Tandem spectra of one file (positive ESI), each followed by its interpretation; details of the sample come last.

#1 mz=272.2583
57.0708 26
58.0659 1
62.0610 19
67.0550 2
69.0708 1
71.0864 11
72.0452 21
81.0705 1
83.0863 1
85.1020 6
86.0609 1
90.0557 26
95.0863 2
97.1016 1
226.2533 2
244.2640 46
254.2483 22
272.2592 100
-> Level 3: NAE 14:0 | C16H33NO2 | [M+H]+. Branching and the place of the chain on the backbone are not determined. RT 3.1 min.
Annotated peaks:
- 272.2592 = precursor
- 254.2483 = C16H32NO+ loss of H2O
- 244.2640 = C15H34NO+ loss of CO
- 95.0863 = C7H11+ loss of C9H23NO2
- 90.0557 = C3H8NO2+ loss of C13H26
- 85.1020 = C6H13+ loss of C10H21NO2
- 72.0452 = C3H6NO+
- 71.0864 = C5H11+
- 67.0550 = C5H7+
- 62.0610 = C2H8NO+
- 57.0708 = C4H9+

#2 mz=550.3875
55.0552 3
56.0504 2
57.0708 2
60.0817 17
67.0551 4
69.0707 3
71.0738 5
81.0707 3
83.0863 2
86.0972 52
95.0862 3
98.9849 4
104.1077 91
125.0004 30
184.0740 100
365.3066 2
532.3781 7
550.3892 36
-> [M+H]+ of LPC 20:1, C28H56NO7P (rule-based lipid annotation). RT 3.0 min.
Annotated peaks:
- 550.3892 = precursor
- 532.3781 = C28H55NO6P+ loss of H2O
- 184.0740 = C5H15NO4P+
- 125.0004 = C2H6O4P+
- 104.1077 = C5H14NO+
- 98.9849 = H4O4P+
- 86.0972 = C5H12N+
- 60.0817 = C3H10N+

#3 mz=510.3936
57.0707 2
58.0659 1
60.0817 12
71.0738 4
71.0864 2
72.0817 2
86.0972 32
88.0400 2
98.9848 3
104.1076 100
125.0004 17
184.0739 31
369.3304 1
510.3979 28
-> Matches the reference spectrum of LPC O-18:0: C26H56NO6P, ion [M+H]+. The spectrum gives chain length, not branching or attachment site. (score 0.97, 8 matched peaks). RT 3.1 min.
Annotated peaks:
- 510.3979 = precursor
- 184.0739 = C5H15NO4P+
- 125.0004 = C2H6O4P+
- 104.1076 = C5H14NO+
- 86.0972 = C5H12N+
- 71.0864 = C5H11+
- 60.0817 = C3H10N+
- 57.0707 = C4H9+

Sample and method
Acquired on: Q Exactive Plus
Method: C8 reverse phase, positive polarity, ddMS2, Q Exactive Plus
Run type: pooled QC
Dataset: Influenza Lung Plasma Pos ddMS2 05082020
